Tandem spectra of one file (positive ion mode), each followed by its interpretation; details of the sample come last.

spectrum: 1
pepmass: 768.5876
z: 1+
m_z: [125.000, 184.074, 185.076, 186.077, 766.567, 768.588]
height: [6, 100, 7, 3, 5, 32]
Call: Level 3: PC O-36:4 | C44H82NO7P | [M+H]+. RT = 644 s

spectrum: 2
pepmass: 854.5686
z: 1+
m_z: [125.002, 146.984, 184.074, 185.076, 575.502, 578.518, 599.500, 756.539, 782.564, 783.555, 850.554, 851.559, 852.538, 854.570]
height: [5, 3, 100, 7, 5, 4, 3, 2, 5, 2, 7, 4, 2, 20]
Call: Lipid PC 42:10 (C50H80NO8P, [M+H]+); chains and positions are not fixed. RT = 720 s.
Fragment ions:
- 575.502 C37H67O4+
- 854.570 C50H81NO8P+ (precursor)

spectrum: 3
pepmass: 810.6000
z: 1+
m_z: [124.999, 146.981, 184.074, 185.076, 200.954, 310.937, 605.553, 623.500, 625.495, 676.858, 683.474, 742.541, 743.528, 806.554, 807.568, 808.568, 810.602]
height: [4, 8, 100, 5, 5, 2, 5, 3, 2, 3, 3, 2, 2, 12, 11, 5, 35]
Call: Ion C46H85NO8P+, likely [M+H]+ of C46H84NO8P; structure open. Likely class: Glycerophospholipids. RT = 653 s.
Fragment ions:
- 605.553 C39H73O4+
- 810.602 C46H85NO8P+ (precursor)

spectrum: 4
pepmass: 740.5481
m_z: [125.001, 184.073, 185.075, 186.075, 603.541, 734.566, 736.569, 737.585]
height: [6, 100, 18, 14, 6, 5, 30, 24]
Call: No confident match or formula. RT = 719 s

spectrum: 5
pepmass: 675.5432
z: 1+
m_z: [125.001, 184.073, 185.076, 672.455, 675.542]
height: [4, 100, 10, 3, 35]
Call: Ion C37H76N2O6P+, likely [M+H]+ of C37H75N2O6P; structure open. Likely class: Sphingolipids. RT = 671 s

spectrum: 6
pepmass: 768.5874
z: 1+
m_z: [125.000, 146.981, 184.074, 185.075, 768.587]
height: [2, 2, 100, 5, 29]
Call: The ion is C44H83NO7P+. Likely class: Glycerophospholipids. RT = 676 s

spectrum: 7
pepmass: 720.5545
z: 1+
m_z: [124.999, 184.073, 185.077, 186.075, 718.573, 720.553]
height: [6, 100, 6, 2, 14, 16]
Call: PC 31:0, C39H78NO8P, [M+H]+; phosphatidylcholine by its class-specific fragments. RT = 673 s

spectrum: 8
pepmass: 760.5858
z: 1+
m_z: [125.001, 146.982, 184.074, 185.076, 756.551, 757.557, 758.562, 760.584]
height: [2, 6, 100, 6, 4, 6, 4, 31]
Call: Ion C42H83NO8P+, likely [M+H]+ of C42H82NO8P; structure open. Likely class: Glycerophospholipids. RT = 701 s

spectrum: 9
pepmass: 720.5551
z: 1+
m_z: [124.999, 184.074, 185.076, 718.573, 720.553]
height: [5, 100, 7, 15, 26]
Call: Fragments are those of a phosphatidylcholine. Mass fits PC 31:0, C39H78NO8P, as [M+H]+. RT = 672 s

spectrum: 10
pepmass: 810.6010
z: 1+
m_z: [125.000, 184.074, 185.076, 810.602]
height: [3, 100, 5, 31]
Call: Level 3: PC 38:4 | C46H84NO8P | [M+H]+. RT = 714 s

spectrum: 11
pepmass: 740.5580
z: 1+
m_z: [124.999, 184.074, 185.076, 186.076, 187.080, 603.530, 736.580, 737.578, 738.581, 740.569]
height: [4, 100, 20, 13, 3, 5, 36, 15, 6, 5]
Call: Level 3: PC O-34:4 | C42H78NO7P | [M+H]+. RT = 710 s

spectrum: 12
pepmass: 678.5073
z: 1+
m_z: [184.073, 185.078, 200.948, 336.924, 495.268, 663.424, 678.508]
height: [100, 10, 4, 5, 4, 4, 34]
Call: Level 3: PC 28:0 | C36H72NO8P | [M+H]+. RT = 726 s

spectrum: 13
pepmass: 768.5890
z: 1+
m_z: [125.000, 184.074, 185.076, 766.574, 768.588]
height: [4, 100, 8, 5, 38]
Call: Level 3: PC O-36:4 | C44H82NO7P | [M+H]+. RT = 643 s

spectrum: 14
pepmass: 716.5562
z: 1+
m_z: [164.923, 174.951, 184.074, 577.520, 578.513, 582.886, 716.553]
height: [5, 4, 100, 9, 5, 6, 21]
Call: ether phosphatidylcholine; PC O-32:2; C40H78NO7P; [M+H]+. RT = 646 s.
Fragment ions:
- 577.520 C37H69O4+
- 578.513 C36H68NO4+
- 716.553 C40H79NO7P+ (precursor)

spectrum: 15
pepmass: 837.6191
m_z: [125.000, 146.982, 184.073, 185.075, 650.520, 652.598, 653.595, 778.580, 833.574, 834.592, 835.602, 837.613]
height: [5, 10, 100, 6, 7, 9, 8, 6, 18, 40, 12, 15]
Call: No confident match or formula. RT = 675 s

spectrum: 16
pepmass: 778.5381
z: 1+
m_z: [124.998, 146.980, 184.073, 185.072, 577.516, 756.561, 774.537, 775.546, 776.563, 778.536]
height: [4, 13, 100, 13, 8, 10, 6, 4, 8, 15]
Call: Ion C44H77NO8P+, likely [M+H]+ of C44H76NO8P; structure open. Likely class: Glycerophospholipids. RT = 699 s.
Fragment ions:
- 577.516 C37H69O4+
- 778.536 C44H77NO8P+ (precursor)

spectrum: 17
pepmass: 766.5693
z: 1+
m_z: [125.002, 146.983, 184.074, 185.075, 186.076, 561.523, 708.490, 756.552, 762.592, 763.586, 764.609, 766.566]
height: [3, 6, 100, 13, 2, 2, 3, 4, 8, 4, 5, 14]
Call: The ion is C44H81NO7P+. Likely class: Glycerophospholipids. RT = 701 s

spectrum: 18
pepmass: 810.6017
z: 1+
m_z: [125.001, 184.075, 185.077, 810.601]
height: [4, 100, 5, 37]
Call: Ion C46H85NO8P+, likely [M+H]+ of C46H84NO8P; structure open. Likely class: Glycerophospholipids. RT = 716 s

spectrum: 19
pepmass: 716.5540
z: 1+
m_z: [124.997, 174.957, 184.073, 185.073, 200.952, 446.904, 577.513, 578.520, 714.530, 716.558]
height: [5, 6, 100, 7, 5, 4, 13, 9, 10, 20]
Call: ether phosphatidylcholine; PC O-32:2; C40H78NO7P; [M+H]+. RT = 661 s

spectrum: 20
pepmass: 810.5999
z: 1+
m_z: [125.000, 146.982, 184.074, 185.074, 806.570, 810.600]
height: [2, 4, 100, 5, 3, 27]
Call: Ion C46H85NO8P+, likely [M+H]+ of C46H84NO8P; structure open. Likely class: Glycerophospholipids. RT = 683 s

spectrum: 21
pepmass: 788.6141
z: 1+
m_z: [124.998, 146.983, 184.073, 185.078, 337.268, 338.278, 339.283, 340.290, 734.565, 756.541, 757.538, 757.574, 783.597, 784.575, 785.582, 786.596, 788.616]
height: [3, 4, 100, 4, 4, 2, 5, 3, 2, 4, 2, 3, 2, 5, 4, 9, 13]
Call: Ion C44H87NO8P+, likely [M+H]+ of C44H86NO8P; structure open. Likely class: Glycerophospholipids. RT = 713 s

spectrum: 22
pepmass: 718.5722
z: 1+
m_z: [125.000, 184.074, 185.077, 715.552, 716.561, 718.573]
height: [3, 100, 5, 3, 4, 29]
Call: Lipid: PC O-32:1 (C40H80NO7P, [M+H]+). RT = 676 s

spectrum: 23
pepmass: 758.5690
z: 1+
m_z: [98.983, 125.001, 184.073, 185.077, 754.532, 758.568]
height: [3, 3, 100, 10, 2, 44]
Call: phosphatidylcholine; PC 34:2; C42H80NO8P; [M+H]+. RT = 651 s

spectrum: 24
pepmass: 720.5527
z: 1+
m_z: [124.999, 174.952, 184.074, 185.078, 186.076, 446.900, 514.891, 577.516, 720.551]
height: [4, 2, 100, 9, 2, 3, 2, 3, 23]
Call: Level 3: PC 31:0 | C39H78NO8P | [M+H]+. RT = 661 s

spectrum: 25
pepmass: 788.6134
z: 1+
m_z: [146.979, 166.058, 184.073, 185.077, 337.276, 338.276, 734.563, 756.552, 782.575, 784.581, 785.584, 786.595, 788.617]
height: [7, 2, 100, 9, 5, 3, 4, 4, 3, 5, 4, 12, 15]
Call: Ion C44H87NO8P+, likely [M+H]+ of C44H86NO8P; structure open. Likely class: Glycerophospholipids. RT = 711 s

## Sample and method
Organism or sample type: Homo sapiens
Instrument: maXis
Study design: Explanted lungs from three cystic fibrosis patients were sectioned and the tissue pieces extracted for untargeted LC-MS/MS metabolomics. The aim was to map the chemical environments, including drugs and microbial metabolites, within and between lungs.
Extract: ethyl acetate:methanol:water 2:2:1
Clinical group: cystic fibrosis
Material: lung tissue
Title: Cystic Fibrosis Human lung tissue
Tags: cystic fibrosis, human tissue, lung
Repository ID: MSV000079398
